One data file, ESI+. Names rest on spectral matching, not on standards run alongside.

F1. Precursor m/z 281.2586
281.2587 <0.95> precursor / 264.2324 <0.03> / 238.2529 <1.00> C16H32N+ (HNCO lost) / 225.1967 <0.10> C13H25N2O+ (C4H8 lost) / 221.2260 <0.02> / 197.1651 <0.04> / 196.2064 <0.02> / 182.1901 <0.38> C12H24N+ (C5H9NO lost) / 168.1762 <0.01> / 154.1588 <0.02> / 151.1498 <0.02> / 151.0314 <0.01> / 137.1323 <0.02> / 123.1169 <0.03> / 109.1009 <0.06> C8H13+ / 97.1010 <0.03> / 95.0853 <0.04> C7H11+ / 83.0855 <0.07> C6H11+ / 82.9451 <0.02> / 81.0700 <0.02>
Interpretation: Composition C17H33N2O+; not identified further. tR 10.6 min.

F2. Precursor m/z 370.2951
313.8230 <0.03> / 227.1278 <1.00> C12H19O4+ / 209.1178 <0.03> / 184.8896 <0.04> / 183.1012 <0.03> / 165.0909 <0.54> C10H13O2+ / 147.0800 <0.06> C10H11O+ / 139.0753 <0.08> C8H11O2+ / 133.0858 <0.20> / 129.0712 <0.02> / 121.0648 <0.67> C8H9O+ / 111.1166 <0.03> / 93.0698 <0.09> C7H9+ / 89.0597 <0.23> / 85.1013 <0.20> C6H13+
Interpretation: Likely formula C21H36O4 ([M+NH4]+, ion C21H40NO4+). Likely class: Phenol ethers. tR 10.6 min.
Chance of each structure for C21H36O4 [M+NH4]+: CCCCCCC(C)(C)c1ccc(OCCOCCOCCO)cc1, p=29%; not listed, p=71%

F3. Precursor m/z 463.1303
359.0286 <0.04> C17H9F2N2O3S+ / 355.0688 <0.16> C19H10F3N2O2+ / 303.0224 <0.04> C14H8FN2O3S+ / 299.0618 <1.00> C16H9F2N2O2+ / 297.0825 <0.05> / 285.0090 <0.13> / 283.0314 <0.11> / 281.0517 <0.16> C16H7F2N2O+ / 227.0224 <0.13> / 225.0429 <0.48> / 223.0636 <0.62> / 189.7807 <0.02> / 167.0554 <0.18> / 149.0449 <0.11> / 91.0574 <0.13> C4H11S+ / 85.9135 <0.02> / 81.0572 <0.02>
Interpretation: C23H25F3N2O5S, [M+H-2H2O]+, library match (level 2). SMILES c1cc(OC(F)(F)F)ccc1N1CC(C)N(S(=O)(=O)c2cccc3c2CC(C(=O)O)C3)C(C)C1. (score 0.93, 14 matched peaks). tR 10.8 min.

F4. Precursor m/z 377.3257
313.9500 <0.08> / 313.9197 <0.07> / 313.8781 <0.07> / 313.8316 <0.06> / 313.7813 <0.05> / 232.8861 <0.04> / 195.1228 <0.54> C8H19O5+ / 177.1125 <0.09> / 151.0967 <0.09> C6H15O4+ / 133.0859 <0.52> / 107.0703 <0.08> C4H11O3+ / 89.0598 <1.00>
Interpretation: Likely formula C21H44O5 ([M+H]+, ion C21H45O5+). Likely class: Organooxygen compounds. tR 10.9 min.
Chance of each structure for C21H44O5 [M+H]+: 2-[2-[2-(2-tridecoxyethoxy)ethoxy]ethoxy]ethanol, CCCCCCCCCCCCCOCCOCCOCCOCCO, p=46%; 2-[2-[2-[2-(11-methyldodecoxy)ethoxy]ethoxy]ethoxy]ethanol, CC(C)CCCCCCCCCCOCCOCCOCCOCCO, p=3%; not listed, p=51%

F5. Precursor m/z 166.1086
166.1089 <0.35> precursor / 149.0821 <0.18> C7H9N4+ (NH3 lost) / 125.0822 <1.00> C5H9N4+ (C2H3N lost) / 125.0541 <0.01> / 124.0870 <0.14> C6H10N3+ (CH2N2 lost) / 84.0559 <0.01> / 84.0444 <0.02> / 84.0276 <0.02> / 83.0241 <0.04>
Interpretation: Composition C7H12N5+; not identified further. tR 10.9 min.

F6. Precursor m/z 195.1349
195.1354 <0.25> precursor / 179.0925 <0.03> / 178.1087 <0.55> C8H12N5+ (NH3 lost) / 164.0818 <0.01> / 161.0821 <0.18> / 154.1087 <1.00> C6H12N5+ (C2H3N lost) / 150.0666 <0.01> / 149.0820 <0.05> C7H9N4+ (CH6N2 lost) / 137.0821 <0.23> C6H9N4+ (C2H6N2 lost) / 136.0871 <0.03> / 133.0857 <0.02> / 125.9608 <0.01> / 123.0668 <0.01> / 120.0560 <0.01> / 113.0820 <0.38> C4H9N4+ (C4H6N2 lost) / 113.0343 <0.01> / 112.0871 <0.01> / 110.0710 <0.03> / 108.0560 <0.01> / 96.0555 <0.02> / 95.0603 <0.02> / 89.0597 <0.05> / 85.0398 <0.01> / 84.0553 <0.01> / 77.0403 <0.01>
Interpretation: Composition C8H15N6+; not identified further. tR 11.5 min.

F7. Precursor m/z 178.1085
178.1086 <0.64> precursor / 163.0973 <0.02> / 161.0822 <0.61> C8H9N4+ (NH3 lost) / 155.8931 <0.01> / 154.9592 <0.01> / 154.0975 <0.03> / 151.0977 <0.15> C7H11N4+ (HCN lost) / 150.0894 <0.01> / 149.0827 <0.01> / 138.0901 <0.02> / 138.0663 <0.02> / 137.0822 <1.00> C6H9N4+ (C2H3N lost) / 136.0868 <0.21> C7H10N3+ (CH2N2 lost) / 135.0663 <0.02> / 134.0715 <0.01> / 124.0869 <0.10> C6H10N3+ (C2H2N2 lost) / 122.0713 <0.05> C6H8N3+ (C2H4N2 lost) / 121.0636 <0.03> / 120.0555 <0.19> C6H6N3+ (C2H6N2 lost) / 119.0605 <0.03> / 112.0865 <0.02> / 111.0786 <0.02> / 110.0713 <0.24> C5H8N3+ (C3H4N2 lost) / 109.0762 <0.02> / 108.0556 <0.01> / 98.0712 <0.04> / 96.0556 <0.29> C4H6N3+ (C4H6N2 lost) / 95.0603 <0.27> C5H7N2+ (C3H5N3 lost) / 93.0447 <0.02> / 84.0555 <0.03> / 81.0447 <0.02>
Interpretation: Composition C8H12N5+; not identified further. tR 11.6 min.

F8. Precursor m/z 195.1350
195.1355 <0.29> precursor / 179.0924 <0.03> / 178.1087 <0.60> C8H12N5+ (NH3 lost) / 175.0397 <0.01> / 161.0820 <0.21> / 154.1087 <1.00> C6H12N5+ (C2H3N lost) / 149.0820 <0.04> / 137.0822 <0.28> C6H9N4+ (C2H6N2 lost) / 136.0869 <0.02> / 133.0851 <0.02> / 124.0856 <0.01> / 123.0671 <0.01> / 120.0555 <0.01> / 113.0821 <0.35> C4H9N4+ (C4H6N2 lost) / 113.0342 <0.02> / 110.0712 <0.01> / 108.0555 <0.01> / 96.0556 <0.03> / 95.0603 <0.04> / 89.0598 <0.03> / 76.9984 <0.01>
Interpretation: Composition C8H15N6+; not identified further. tR 12.0 min.

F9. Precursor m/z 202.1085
202.1087 <0.24> precursor / 179.0927 <0.21> / 178.9598 <0.15> / 175.0977 <0.02> / 162.0897 <0.01> / 161.9695 <0.01> / 161.0822 <1.00> C8H9N4+ (C2H3N lost) / 160.9642 <0.02> / 160.9495 <0.01> / 160.0862 <0.01> / 155.9820 <0.01> / 150.9779 <0.02> / 149.0825 <0.02> / 137.9692 <0.02> / 134.0712 <0.04> C7H8N3+ (C3H4N2 lost) / 132.9671 <0.12> / 128.9591 <0.02> / 123.0793 <0.01> / 121.0635 <0.03> / 120.0558 <0.15> C6H6N3+ (C4H6N2 lost) / 119.0606 <0.02> / 117.9797 <0.01> / 116.9957 <0.01> / 116.9727 <0.02> / 114.9562 <0.28> / 96.0441 <0.01> / 95.0603 <0.01> / 93.0449 <0.06> C5H5N2+ / 92.0495 <0.01> / 79.0293 <0.03>
Interpretation: Composition C10H12N5+; not identified further. tR 12.4 min.

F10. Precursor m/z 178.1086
178.1085 <0.57> precursor / 163.0978 <0.02> / 161.0821 <0.75> C8H9N4+ (NH3 lost) / 154.0975 <0.02> / 151.0977 <0.14> C7H11N4+ (HCN lost) / 149.0818 <0.03> / 138.0897 <0.02> / 138.0667 <0.03> / 137.0821 <1.00> C6H9N4+ (C2H3N lost) / 136.0869 <0.16> C7H10N3+ (CH2N2 lost) / 135.0663 <0.02> / 134.0709 <0.01> / 133.9362 <0.01> / 124.0867 <0.11> C6H10N3+ (C2H2N2 lost) / 122.0713 <0.05> C6H8N3+ (C2H4N2 lost) / 121.0633 <0.02> / 120.0555 <0.20> C6H6N3+ (C2H6N2 lost) / 119.0601 <0.03> / 113.0705 <0.01> / 112.0870 <0.02> / 111.0788 <0.01> / 110.0713 <0.22> C5H8N3+ (C3H4N2 lost) / 109.0761 <0.03> / 104.9225 <0.01> / 98.0711 <0.02> / 97.0631 <0.01> / 96.0556 <0.28> C4H6N3+ (C4H6N2 lost) / 95.0603 <0.33> C5H7N2+ (C3H5N3 lost) / 93.0449 <0.02> / 84.0557 <0.02> / 83.0604 <0.03> / 81.0447 <0.01>
Interpretation: Composition C8H12N5+; not identified further. tR 12.5 min.

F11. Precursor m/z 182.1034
182.1045 <0.13> precursor / 165.0771 <0.13> C7H9N4O+ (NH3 lost) / 140.9952 <0.02> / 140.0818 <0.10> C6H10N3O+ (CH2N2 lost) / 139.9878 <0.04> / 137.0949 <0.07> / 136.0870 <0.04> / 124.0631 <0.02> / 123.0792 <0.02> / 116.9717 <0.01> / 100.0506 <1.00> C3H6N3O+ (C4H6N2 lost) / 99.0555 <0.03> / 98.0713 <0.02> / 83.0241 <0.41> C3H3N2O+ (C4H9N3 lost)
Interpretation: Level 4: C7H11N5O | [M+H]+. tR 12.7 min.

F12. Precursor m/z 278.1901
278.1902 <1.00> precursor / 272.8549 <0.05> / 254.8434 <0.08> / 233.1321 <0.34> C18H17+ (C2H7N lost) / 226.9269 <0.05> / 218.1085 <0.10> C17H14+• / 213.9235 <0.04> / 199.9376 <0.04> / 191.0854 <0.11> C15H11+ (C5H13N lost) / 155.0846 <0.07> C12H11+ / 129.0693 <0.04> C10H9+ / 117.0697 <0.23> C9H9+ / 105.0698 <0.15> C8H9+ / 91.0543 <0.24> C7H7+ / 90.9765 <0.23> / 84.0807 <0.04> C5H10N+
Interpretation: Composition C20H24N+; not identified further. Likely class: Dibenzocycloheptenes. tR 13.0 min.

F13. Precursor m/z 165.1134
165.1137 <0.83> precursor / 158.8687 <0.04> / 148.0868 <0.73> C8H10N3+ (NH3 lost) / 142.0350 <0.07> / 141.0080 <0.04> / 127.9862 <0.03> / 124.0869 <1.00> C6H10N3+ (C2H3N lost) / 124.0011 <0.07> / 122.9976 <0.06> / 113.9638 <0.04> / 107.0604 <0.57> C6H7N2+ (C2H6N2 lost) / 105.9204 <0.03> / 94.9492 <0.04> / 83.0605 <0.99> C4H7N2+ (C4H6N2 lost)
Interpretation: Composition C8H13N4+; not identified further. tR 13.0 min.

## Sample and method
Acquired on: Q Exactive
Run details: run type: pooled QC; method: Q Exactive
Title: 220420 PcuspJA EnvMetabOrbi
Tags: Ocean
